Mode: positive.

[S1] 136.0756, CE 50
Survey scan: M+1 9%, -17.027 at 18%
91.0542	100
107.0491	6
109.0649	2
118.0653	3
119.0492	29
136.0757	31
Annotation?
Ion formula C8H10NO+; adduct and structure open. May be an in-source fragment. RT 455 s.

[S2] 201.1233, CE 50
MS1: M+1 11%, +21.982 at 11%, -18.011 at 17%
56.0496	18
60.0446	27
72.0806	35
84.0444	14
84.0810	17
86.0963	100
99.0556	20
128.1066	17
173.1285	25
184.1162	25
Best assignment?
Ion formula C9H17N2O3+; adduct and structure open. RT 456 s.
Structure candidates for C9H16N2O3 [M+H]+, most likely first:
Cyclo-(Ile-Ser), CCC(C)C1NC(=O)C(CO)NC1=O: 10%
CC(C)CC1N=C(O)C(CO)N=C1O: 4%
none of these: 86%

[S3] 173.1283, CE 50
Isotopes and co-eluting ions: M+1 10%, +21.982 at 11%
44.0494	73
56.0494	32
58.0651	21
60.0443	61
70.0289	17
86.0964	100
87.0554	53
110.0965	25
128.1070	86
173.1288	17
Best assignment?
Assigned ions: 128.1070 C7H14NO+, 86.0964 C5H12N+. Ion formula C8H17N2O2+; adduct and structure open. RT 456 s.

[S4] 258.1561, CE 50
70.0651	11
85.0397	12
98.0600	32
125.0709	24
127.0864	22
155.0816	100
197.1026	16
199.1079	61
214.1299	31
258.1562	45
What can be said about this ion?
C10H20N5O3+; most likely C10H19N5O3 as [M+H]+. No structure assigned. RT 456 s.
Structure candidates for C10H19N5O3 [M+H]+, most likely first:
CC(O)C1NC(=O)C(CCCNC(=N)N)NC1=O (in silico): 22%
none of these: 78%

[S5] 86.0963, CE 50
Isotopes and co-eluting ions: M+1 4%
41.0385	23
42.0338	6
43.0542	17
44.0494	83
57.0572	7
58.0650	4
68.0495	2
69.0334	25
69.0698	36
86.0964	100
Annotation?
Ion formula C5H12N+; adduct and structure open. May be an in-source fragment. RT 456 s.

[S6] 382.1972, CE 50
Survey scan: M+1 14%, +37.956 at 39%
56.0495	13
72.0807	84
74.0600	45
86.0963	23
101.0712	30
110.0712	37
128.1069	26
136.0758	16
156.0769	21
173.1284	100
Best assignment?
C18H28N3O6+; most likely C18H27N3O6 as [M+H]+. No structure assigned. RT 456 s.
Structure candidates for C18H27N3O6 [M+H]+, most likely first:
Thr-Val-Tyr, CC(C)C(NC(=O)C(N)C(C)O)C(=O)NC(Cc1ccc(O)cc1)C(=O)O: 50%
Val-Thr-Tyr, CC(C)C(N)C(=O)NC(C(=O)NC(Cc1ccc(O)cc1)C(=O)O)C(C)O: 4%
none of these: 46%

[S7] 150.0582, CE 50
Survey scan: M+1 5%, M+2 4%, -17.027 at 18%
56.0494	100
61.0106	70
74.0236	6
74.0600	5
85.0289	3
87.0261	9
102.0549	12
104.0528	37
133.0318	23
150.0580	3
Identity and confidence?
Peaks explained: 61.0106 C2H5S+, 56.0494 C3H6N+. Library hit: Methionine; C5H11NO2S; [M+H]+; OC(=O)C(N)CCSC. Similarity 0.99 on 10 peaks. RT 456 s.

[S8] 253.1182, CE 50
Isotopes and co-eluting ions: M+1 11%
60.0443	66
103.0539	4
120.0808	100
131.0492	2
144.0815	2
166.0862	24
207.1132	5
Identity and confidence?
Level 3: C12H16N2O4 | [M+H]+ | Ser-phe or isomer | NC(CO)C(=O)NC(Cc1ccccc1)C(=O)O. RT 456 s.

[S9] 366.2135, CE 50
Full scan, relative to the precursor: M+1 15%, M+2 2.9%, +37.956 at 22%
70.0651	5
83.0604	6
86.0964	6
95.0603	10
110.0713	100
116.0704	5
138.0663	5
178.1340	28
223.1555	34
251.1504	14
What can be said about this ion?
C17H28N5O4+; most likely C17H27N5O4 as [M+H]+. No structure assigned. RT 456 s.
Structure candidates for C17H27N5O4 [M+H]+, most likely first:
CC(C)CC(NC(=O)C(N)Cc1cnc[nH]1)C(=O)N1CCCC1C(=O)O: 44%
CCC(C)C(NC(=O)C(N)Cc1cnc[nH]1)C(=O)N1CCCC1C(=O)O: 16%
none of these: 40%

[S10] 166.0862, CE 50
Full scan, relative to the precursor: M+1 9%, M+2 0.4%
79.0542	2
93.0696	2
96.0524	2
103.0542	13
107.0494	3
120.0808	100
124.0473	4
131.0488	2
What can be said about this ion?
Putatively Phenylalanine (C9H11NO2, [M+H]+): NC(Cc1ccccc1)C(=O)O. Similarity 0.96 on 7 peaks. Possibly an in-source product of S8. RT 457 s.

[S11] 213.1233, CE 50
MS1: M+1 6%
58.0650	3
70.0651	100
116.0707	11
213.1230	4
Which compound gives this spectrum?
C10H17N2O3+; most likely C10H16N2O3 as [M+H]+. No structure assigned. RT 457 s.
Structure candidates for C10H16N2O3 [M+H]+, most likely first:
Pro-Pro, O=C(O)C1CCCN1C(=O)C1CCCN1: 36%
none of these: 64%

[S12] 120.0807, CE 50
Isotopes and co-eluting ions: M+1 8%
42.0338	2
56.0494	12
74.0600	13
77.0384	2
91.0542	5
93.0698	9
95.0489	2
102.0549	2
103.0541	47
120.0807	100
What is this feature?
Main product ions: 103.0541 C8H7+, 56.0494 C3H6N+. Ion formula C8H10N+; adduct and structure open. May be an in-source fragment. RT 458 s.

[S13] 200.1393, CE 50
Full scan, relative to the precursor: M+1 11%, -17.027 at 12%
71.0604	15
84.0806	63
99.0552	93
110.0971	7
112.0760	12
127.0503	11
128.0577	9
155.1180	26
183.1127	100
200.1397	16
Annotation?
Peaks explained: 183.1127 C9H15N2O2+, 99.0552 C4H7N2O+, 84.0806 C5H10N+. Ion formula C9H18N3O2+; adduct and structure open. Class: Carboxylic acids and derivatives. RT 458 s.
Structure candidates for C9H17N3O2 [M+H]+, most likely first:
3-(4-aminobutyl)-6-methylpiperazine-2,5-dione, CC1NC(=O)C(CCCCN)NC1=O: 27%
none of these: 73%

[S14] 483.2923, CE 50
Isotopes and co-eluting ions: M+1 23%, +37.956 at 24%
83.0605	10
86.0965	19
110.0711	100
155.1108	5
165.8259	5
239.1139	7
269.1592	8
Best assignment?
C22H39N6O6+; most likely C22H38N6O6 as [M+H]+. No structure assigned. RT 459 s.

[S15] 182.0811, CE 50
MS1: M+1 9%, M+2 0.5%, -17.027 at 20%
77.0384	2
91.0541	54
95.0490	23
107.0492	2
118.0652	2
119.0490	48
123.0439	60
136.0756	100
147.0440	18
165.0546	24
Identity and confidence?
Neutral losses: H3N (ammonia) to 165.0546, CH2O2 (formic acid (or H2O + CO)) to 136.0756. Marker ions: 136.0756 tyrosine immonium, 91.0541 benzyl/tropylium. C9H11NO3, seen as [M+H]+. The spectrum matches Tyrosine, NC(Cc1ccc(O)cc1)C(=O)O (MSI level 2). RT 459 s.

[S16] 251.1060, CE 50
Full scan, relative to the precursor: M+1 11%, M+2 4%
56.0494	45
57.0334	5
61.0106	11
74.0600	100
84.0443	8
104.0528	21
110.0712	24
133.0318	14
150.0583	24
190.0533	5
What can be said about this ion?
Fragment formulas: 150.0583 C5H12NO2S+, 133.0318 C5H9O2S+, 104.0528 C4H10NS+, 74.0600 C3H8NO+, 61.0106 C2H5S+, 56.0494 C3H6N+. [M+H]+ of C9H18N2O4S. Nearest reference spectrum Thr-Met, S(C)CCC(NC(=O)C(N)C(C)O)C(=O)O; the fit is partial, so an isomer is as likely. RT 459 s.

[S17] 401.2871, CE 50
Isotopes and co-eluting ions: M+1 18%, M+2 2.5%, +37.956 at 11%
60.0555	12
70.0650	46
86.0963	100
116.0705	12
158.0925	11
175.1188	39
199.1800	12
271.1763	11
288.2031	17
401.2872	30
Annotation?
isoleucylleucylarginine, CCC(C)C(N)C(=O)NC(CC(C)C)C(=O)NC(CCCN=C(N)N)C(=O)O or a close isomer (C18H36N6O4, [M+H]+). RT 459 s.
Structure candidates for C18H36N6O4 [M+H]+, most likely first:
leucylleucylarginine, CC(C)CC(N)C(=O)NC(CC(C)C)C(=O)NC(CCCN=C(N)N)C(=O)O: 30%
isoleucylleucylarginine, CCC(C)C(N)C(=O)NC(CC(C)C)C(=O)NC(CCCN=C(N)N)C(=O)O: 4%
leucylisoleucylarginine, CCC(C)C(NC(=O)C(N)CC(C)C)C(=O)NC(CCCN=C(N)N)C(=O)O: 3%
none of these: 63%

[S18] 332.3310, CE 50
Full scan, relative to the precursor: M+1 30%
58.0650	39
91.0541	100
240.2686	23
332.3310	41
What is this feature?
Ion formula C23H42N+; adduct and structure open. Class: Benzene and substituted derivatives. RT 459 s.

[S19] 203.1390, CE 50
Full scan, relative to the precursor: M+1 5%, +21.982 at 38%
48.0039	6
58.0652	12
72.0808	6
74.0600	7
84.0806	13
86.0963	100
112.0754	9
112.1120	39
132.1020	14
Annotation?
C9H19N2O3+; most likely C9H18N2O3 as [M+H]+. No structure assigned. Class: Carboxylic acids and derivatives. RT 459 s.
Structure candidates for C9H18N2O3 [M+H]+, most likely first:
Ala-Leu, CC(C)CC(NC(=O)C(C)N)C(=O)O: 13%
Ala-Ile, CCC(C)C(NC(=O)C(C)N)C(=O)O: 13%
none of these: 74%

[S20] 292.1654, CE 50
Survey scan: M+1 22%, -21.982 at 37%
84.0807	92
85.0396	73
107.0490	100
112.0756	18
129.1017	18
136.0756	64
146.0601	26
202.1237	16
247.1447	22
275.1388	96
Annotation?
Ion formula C15H22N3O3+; adduct and structure open. Class: Carboxylic acids and derivatives. RT 459 s.

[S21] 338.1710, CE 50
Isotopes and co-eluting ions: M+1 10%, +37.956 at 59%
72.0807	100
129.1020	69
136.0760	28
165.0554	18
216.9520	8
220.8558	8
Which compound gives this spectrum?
C16H24N3O5+; most likely C16H23N3O5 as [M+H]+. No structure assigned. RT 460 s.
Structure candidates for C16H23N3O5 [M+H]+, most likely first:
Gly-Val-Tyr, CC(C)C(NC(=O)CN)C(=O)NC(Cc1ccc(O)cc1)C(=O)O: 45%
Val-Gly-Tyr, CC(C)C(N)C(=O)NCC(=O)NC(Cc1ccc(O)cc1)C(=O)O: 5%
none of these: 50%

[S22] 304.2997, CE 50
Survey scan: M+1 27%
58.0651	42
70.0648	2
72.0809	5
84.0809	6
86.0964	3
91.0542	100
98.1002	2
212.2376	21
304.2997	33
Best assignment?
Ion formula C21H38N+; adduct and structure open. RT 460 s.

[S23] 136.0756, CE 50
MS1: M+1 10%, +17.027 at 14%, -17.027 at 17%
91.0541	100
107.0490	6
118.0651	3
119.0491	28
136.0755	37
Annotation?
Ion formula C8H10NO+; adduct and structure open. May be an in-source fragment. RT 460 s.

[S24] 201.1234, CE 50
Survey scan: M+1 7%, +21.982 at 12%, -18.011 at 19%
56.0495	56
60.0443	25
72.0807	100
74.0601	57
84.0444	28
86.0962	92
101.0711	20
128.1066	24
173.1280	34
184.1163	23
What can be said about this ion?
Ion formula C9H17N2O3+; adduct and structure open. RT 460 s.
Structure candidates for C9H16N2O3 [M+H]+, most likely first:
3-[(1R)-1-hydroxyethyl]-6-propan-2-ylpiperazine-2,5-dione, CC(C)C1NC(=O)C(C(C)O)NC1=O: 15%
none of these: 85%

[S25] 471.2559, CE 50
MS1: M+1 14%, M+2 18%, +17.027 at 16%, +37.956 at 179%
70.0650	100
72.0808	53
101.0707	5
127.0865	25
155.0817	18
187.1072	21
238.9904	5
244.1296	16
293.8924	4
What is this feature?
Main product ions: 72.0808 C4H10N+, 70.0650 C4H8N+. C20H35N6O7+; most likely C20H34N6O7 as [M+H]+. No structure assigned. RT 460 s.

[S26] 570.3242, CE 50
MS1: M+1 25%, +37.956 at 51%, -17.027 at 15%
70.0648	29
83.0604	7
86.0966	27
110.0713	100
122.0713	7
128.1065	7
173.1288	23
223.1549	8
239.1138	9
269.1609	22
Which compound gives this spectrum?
C25H44N7O8+; most likely C25H43N7O8 as [M+H]+. No structure assigned. Class: Carboxylic acids and derivatives. RT 460 s.

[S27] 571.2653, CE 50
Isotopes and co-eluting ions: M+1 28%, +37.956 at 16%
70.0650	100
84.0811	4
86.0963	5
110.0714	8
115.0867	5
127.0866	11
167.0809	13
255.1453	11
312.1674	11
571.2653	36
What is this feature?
Ion C29H37F2N6O2S+; neutral C29H36F2N6O2S, RDBE 14; structure open. RT 460 s.

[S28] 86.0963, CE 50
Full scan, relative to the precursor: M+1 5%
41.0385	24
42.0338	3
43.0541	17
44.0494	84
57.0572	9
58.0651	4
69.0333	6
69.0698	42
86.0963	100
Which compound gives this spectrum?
Ion formula C5H12N+; adduct and structure open. May be an in-source fragment. RT 461 s.

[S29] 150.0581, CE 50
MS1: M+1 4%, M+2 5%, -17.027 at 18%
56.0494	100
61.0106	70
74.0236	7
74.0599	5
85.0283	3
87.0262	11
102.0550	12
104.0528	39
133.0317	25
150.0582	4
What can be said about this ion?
C5H11NO2S, seen as [M+H]+. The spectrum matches Methionine, OC(=O)C(N)CCSC (MSI level 2). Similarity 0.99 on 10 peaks. RT 461 s.

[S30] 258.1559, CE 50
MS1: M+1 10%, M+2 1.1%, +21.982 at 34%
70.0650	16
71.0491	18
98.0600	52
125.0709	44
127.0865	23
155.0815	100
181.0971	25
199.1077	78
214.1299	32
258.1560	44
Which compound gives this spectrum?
Fragments: 199.1077 C9H15N2O3+, 155.0815 C7H11N2O2+, 125.0709 C6H9N2O+, 98.0600 C5H8NO+. C10H20N5O3+; most likely C10H19N5O3 as [M+H]+. No structure assigned. RT 461 s.
Structure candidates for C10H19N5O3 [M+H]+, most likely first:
CC(O)C1NC(=O)C(CCCNC(=N)N)NC1=O (in silico): 22%
none of these: 78%

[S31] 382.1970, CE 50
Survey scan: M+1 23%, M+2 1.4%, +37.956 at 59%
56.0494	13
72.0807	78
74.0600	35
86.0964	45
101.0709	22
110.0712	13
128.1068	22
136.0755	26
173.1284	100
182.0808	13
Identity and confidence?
Assigned ions: 173.1284 C8H17N2O2+, 136.0755 C8H10NO+, 101.0709 C4H9N2O+, 86.0964 C5H12N+, 74.0600 C3H8NO+, 72.0807 C4H10N+. C18H28N3O6+; most likely C18H27N3O6 as [M+H]+. No structure assigned. RT 461 s.
Structure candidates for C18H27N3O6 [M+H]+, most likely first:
Thr-Val-Tyr, CC(C)C(NC(=O)C(N)C(C)O)C(=O)NC(Cc1ccc(O)cc1)C(=O)O: 50%
Val-Thr-Tyr, CC(C)C(N)C(=O)NC(C(=O)NC(Cc1ccc(O)cc1)C(=O)O)C(C)O: 4%
none of these: 46%

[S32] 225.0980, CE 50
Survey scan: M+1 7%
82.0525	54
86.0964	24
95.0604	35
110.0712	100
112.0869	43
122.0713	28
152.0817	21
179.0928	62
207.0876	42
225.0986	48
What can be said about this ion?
Ion formula C9H13N4O3+; adduct and structure open. RT 461 s.

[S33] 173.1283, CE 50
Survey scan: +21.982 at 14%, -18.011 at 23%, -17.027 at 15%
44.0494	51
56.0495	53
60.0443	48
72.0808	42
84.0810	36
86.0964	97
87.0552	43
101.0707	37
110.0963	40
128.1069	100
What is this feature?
Ion formula C8H17N2O2+; adduct and structure open. RT 461 s.

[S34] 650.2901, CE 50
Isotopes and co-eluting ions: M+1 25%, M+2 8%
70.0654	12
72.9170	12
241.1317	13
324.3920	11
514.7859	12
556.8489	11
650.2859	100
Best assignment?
No annotation. RT 461 s.

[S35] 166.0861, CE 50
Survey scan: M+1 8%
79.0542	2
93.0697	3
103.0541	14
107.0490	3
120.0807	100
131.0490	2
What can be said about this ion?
[M+H]+, C9H11NO2, NC(Cc1ccccc1)C(=O)O, Phenylalanine [level 2]. RT 462 s.

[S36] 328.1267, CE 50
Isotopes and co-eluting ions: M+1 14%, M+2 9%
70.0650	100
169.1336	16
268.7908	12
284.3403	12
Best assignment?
C12H23KN3O5+; most likely C12H23N3O5 as [M+K]+. No structure assigned. Another ion of the same compound would help confirm this. RT 462 s.

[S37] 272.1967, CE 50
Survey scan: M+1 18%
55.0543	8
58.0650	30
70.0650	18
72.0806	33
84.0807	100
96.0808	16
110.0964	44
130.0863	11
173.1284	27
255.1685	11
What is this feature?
Peaks explained: 110.0964 C7H12N+, 84.0807 C5H10N+, 72.0806 C4H10N+. C13H26N3O3+; most likely C13H25N3O3 as [M+H]+. No structure assigned. RT 462 s.

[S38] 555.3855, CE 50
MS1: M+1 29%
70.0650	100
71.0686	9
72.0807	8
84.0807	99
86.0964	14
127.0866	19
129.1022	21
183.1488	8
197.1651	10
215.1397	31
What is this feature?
Peaks explained: 215.1397 C10H19N2O3+, 129.1022 C6H13N2O+, 84.0807 C5H10N+, 70.0650 C4H8N+. C27H51N6O6+; most likely C27H50N6O6 as [M+H]+. No structure assigned. RT 462 s.

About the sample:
Organism: Escherichia coli
Acquired on: Thermo Orbitrap Exploris 240
Material: culture supernatant
Strain: clinical isolate
Time: 2 h
Dose: 4x MIC
Study: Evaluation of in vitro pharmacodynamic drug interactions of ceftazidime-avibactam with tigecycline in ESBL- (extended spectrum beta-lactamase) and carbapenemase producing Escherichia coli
